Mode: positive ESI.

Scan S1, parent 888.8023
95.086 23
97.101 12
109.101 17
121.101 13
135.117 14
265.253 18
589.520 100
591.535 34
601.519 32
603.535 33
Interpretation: Lipid: TG 53:3 (C56H102O6, [M+NH4]+). Retention time: 4230 s.
Fragment ions: 603.535 C39H71O4+; 601.519 C39H69O4+; 591.535 C38H71O4+; 589.520 C38H69O4+; 265.253 C18H33O+; 135.117 C10H15+; 121.101 C9H13+; 109.101 C8H13+; 97.101 C7H13+; 95.086 C7H11+

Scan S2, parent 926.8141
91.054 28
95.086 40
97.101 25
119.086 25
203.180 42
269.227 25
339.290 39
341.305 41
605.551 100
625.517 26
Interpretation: triacylglycerol; TG 56:5; C59H104O6; [M+NH4]+. Retention time: 4256 s.
Fragment ions: 625.517 C41H69O4+; 605.551 C39H73O4+; 341.305 C21H41O3+; 339.290 C21H39O3+; 269.227 C20H29+; 203.180 C15H23+; 119.086 C9H11+; 97.101 C7H13+; 95.086 C7H11+; 91.054 C7H7+

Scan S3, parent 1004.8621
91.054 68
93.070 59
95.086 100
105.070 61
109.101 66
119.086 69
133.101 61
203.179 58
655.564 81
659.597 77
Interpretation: Level 3: TG 62:8 | C65H110O6 | [M+NH4]+. Retention time: 4280 s.
Fragment ions: 659.597 C43H79O4+; 655.564 C43H75O4+; 203.179 C15H23+; 133.101 C10H13+; 119.086 C9H11+; 109.101 C8H13+; 105.070 C8H9+; 95.086 C7H11+; 93.070 C7H9+; 91.054 C7H7+

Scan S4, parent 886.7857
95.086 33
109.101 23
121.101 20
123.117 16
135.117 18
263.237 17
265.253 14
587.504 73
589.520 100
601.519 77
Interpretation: triacylglycerol; TG 53:4; C56H100O6; [M+NH4]+. Retention time: 4191 s.
Fragment ions: 601.519 C39H69O4+; 589.520 C38H69O4+; 587.504 C38H67O4+; 265.253 C18H33O+; 263.237 C18H31O+; 135.117 C10H15+; 123.117 C9H15+; 121.101 C9H13+; 109.101 C8H13+; 95.086 C7H11+

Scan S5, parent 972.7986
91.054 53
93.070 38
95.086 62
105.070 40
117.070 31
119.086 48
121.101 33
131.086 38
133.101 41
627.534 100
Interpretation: [M+NH4]+ of TG 60:10, C63H102O6 (rule-based lipid annotation). Retention time: 4168 s.
Fragment ions: 627.534 C41H71O4+; 133.101 C10H13+; 131.086 C10H11+; 121.101 C9H13+; 119.086 C9H11+; 117.070 C9H9+; 105.070 C8H9+; 95.086 C7H11+; 93.070 C7H9+; 91.054 C7H7+

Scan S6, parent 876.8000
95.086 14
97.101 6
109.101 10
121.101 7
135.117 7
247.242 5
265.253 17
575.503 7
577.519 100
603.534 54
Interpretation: triacylglycerol; TG 52:2; C55H102O6; [M+NH4]+. Sum composition; the individual chains are not resolved. Retention time: 4260 s.
Fragment ions: 603.534 C39H71O4+; 577.519 C37H69O4+; 575.503 C37H67O4+; 265.253 C18H33O+; 247.242 C18H31+; 135.117 C10H15+; 121.101 C9H13+; 109.101 C8H13+; 97.101 C7H13+; 95.086 C7H11+

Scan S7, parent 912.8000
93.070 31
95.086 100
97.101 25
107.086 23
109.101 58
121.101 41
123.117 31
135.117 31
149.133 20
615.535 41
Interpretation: triacylglycerol; TG 55:5; C58H102O6; [M+NH4]+. Retention time: 4201 s.
Fragment ions: 615.535 C40H71O4+; 149.133 C11H17+; 135.117 C10H15+; 123.117 C9H15+; 121.101 C9H13+; 109.101 C8H13+; 107.086 C8H11+; 97.101 C7H13+; 95.086 C7H11+; 93.070 C7H9+

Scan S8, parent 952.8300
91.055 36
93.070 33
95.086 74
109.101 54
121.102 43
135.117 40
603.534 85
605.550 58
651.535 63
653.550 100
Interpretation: [M+NH4]+ of TG 58:6, C61H106O6 (rule-based lipid annotation). Retention time: 4252 s.
Fragment ions: 653.550 C43H73O4+; 651.535 C43H71O4+; 605.550 C39H73O4+; 603.534 C39H71O4+; 135.117 C10H15+; 121.102 C9H13+; 109.101 C8H13+; 95.086 C7H11+; 93.070 C7H9+; 91.055 C7H7+

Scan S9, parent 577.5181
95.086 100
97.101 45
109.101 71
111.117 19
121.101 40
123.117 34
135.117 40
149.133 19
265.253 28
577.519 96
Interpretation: Composition C37H69O4+; not identified further. Class: Glycerolipids. Retention time: 4202 s.
Fragment ions: 577.519 C37H69O4+ (precursor); 265.253 C18H33O+; 149.133 C11H17+; 135.117 C10H15+; 123.117 C9H15+; 121.101 C9H13+; 111.117 C8H15+; 109.101 C8H13+; 97.101 C7H13+; 95.086 C7H11+

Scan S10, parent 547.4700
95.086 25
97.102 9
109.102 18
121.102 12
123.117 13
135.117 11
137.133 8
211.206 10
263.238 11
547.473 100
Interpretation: C35H63O4+; most likely C35H64O5 as [M+H-H2O]+. No structure assigned. Retention time: 4160 s.
Fragment ions: 547.473 C35H63O4+ (precursor); 263.238 C18H31O+; 211.206 C14H27O+; 137.133 C10H17+; 135.117 C10H15+; 123.117 C9H15+; 121.102 C9H13+; 109.102 C8H13+; 97.102 C7H13+; 95.086 C7H11+

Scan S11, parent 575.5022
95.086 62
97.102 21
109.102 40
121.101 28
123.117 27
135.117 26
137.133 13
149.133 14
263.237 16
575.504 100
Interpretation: C37H67O4+; most likely C37H68O5 as [M+H-H2O]+. No structure assigned. Class: Glycerolipids. Retention time: 4159 s.
Fragment ions: 575.504 C37H67O4+ (precursor); 263.237 C18H31O+; 149.133 C11H17+; 137.133 C10H17+; 135.117 C10H15+; 123.117 C9H15+; 121.101 C9H13+; 109.102 C8H13+; 97.102 C7H13+; 95.086 C7H11+

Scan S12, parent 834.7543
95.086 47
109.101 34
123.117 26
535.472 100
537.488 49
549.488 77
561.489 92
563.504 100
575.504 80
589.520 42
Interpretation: Level 3: TG 49:2 | C52H96O6 | [M+NH4]+. Retention time: 4180 s.
Fragment ions: 589.520 C38H69O4+; 575.504 C37H67O4+; 563.504 C36H67O4+; 561.489 C36H65O4+; 549.488 C35H65O4+; 537.488 C34H65O4+; 535.472 C34H63O4+; 123.117 C9H15+; 109.101 C8H13+; 95.086 C7H11+

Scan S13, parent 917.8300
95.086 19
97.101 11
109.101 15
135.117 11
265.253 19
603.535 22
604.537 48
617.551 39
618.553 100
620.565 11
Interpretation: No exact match. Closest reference: TG 53:3 ([M+NH4]+ 888.8015), shifted by +29.0265 (+CH3N). 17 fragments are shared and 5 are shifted. Formula C57H105NO6, [M+NH4]+. The scaffold is a hypothesis. Retention time: 4275 s.
Fragment ions: 617.551 C40H73O4+; 603.535 C39H71O4+; 265.253 C18H33O+; 135.117 C10H15+; 109.101 C8H13+; 97.101 C7H13+; 95.086 C7H11+

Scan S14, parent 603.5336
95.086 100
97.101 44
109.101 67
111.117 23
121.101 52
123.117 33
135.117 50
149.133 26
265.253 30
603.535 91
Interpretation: Composition C39H71O4+; not identified further. Class: Glycerolipids. Retention time: 4279 s.
Fragment ions: 603.535 C39H71O4+ (precursor); 265.253 C18H33O+; 149.133 C11H17+; 135.117 C10H15+; 123.117 C9H15+; 121.101 C9H13+; 111.117 C8H15+; 109.101 C8H13+; 97.101 C7H13+; 95.086 C7H11+

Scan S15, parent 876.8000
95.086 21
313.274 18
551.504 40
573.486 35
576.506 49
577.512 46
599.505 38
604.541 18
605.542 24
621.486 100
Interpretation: Lipid: TG 52:2 (C55H102O6, [M+NH4]+). Retention time: 4201 s.
Fragment ions: 604.541 C39H72O4+•; 551.504 C35H67O4+; 313.274 C19H37O3+; 95.086 C7H11+

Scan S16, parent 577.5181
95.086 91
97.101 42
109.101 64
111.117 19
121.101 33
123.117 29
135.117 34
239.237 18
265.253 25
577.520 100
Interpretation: Composition C37H69O4+; not identified further. Class: Glycerolipids. Retention time: 4261 s.
Fragment ions: 577.520 C37H69O4+ (precursor); 265.253 C18H33O+; 239.237 C16H31O+; 135.117 C10H15+; 123.117 C9H15+; 121.101 C9H13+; 111.117 C8H15+; 109.101 C8H13+; 97.101 C7H13+; 95.086 C7H11+

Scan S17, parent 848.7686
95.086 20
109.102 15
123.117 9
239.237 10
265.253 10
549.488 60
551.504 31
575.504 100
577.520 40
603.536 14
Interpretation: Lipid: TG 50:2 (C53H98O6, [M+NH4]+). Retention time: 4211 s.
Fragment ions: 603.536 C39H71O4+; 577.520 C37H69O4+; 575.504 C37H67O4+; 551.504 C35H67O4+; 549.488 C35H65O4+; 265.253 C18H33O+; 239.237 C16H31O+; 123.117 C9H15+; 109.102 C8H13+; 95.086 C7H11+

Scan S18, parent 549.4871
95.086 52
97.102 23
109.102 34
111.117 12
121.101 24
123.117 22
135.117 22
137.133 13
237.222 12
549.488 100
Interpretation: Composition C35H65O4+; not identified further. Class: Glycerolipids. Retention time: 4160 s.
Fragment ions: 549.488 C35H65O4+ (precursor); 237.222 C16H29O+; 137.133 C10H17+; 135.117 C10H15+; 123.117 C9H15+; 121.101 C9H13+; 111.117 C8H15+; 109.102 C8H13+; 97.102 C7H13+; 95.086 C7H11+

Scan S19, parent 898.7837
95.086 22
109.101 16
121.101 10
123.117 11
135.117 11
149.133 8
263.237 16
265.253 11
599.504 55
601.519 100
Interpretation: triacylglycerol; TG 54:5; C57H100O6; [M+NH4]+. Retention time: 4179 s.
Fragment ions: 601.519 C39H69O4+; 599.504 C39H67O4+; 265.253 C18H33O+; 263.237 C18H31O+; 149.133 C11H17+; 135.117 C10H15+; 123.117 C9H15+; 121.101 C9H13+; 109.101 C8H13+; 95.086 C7H11+

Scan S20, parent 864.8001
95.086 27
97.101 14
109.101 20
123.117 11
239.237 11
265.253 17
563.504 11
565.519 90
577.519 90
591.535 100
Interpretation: [M+NH4]+ of TG 51:1, C54H102O6 (rule-based lipid annotation). Retention time: 4270 s.
Fragment ions: 591.535 C38H71O4+; 577.519 C37H69O4+; 565.519 C36H69O4+; 563.504 C36H67O4+; 265.253 C18H33O+; 239.237 C16H31O+; 123.117 C9H15+; 109.101 C8H13+; 97.101 C7H13+; 95.086 C7H11+

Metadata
Source: Mus musculus
Acquired on: LTQ Orbitrap Velos
This injection: material: lung; method: lipidomics LC-MS/MS positive mode, LTQ Orbitrap Velos; time: 4 days
Data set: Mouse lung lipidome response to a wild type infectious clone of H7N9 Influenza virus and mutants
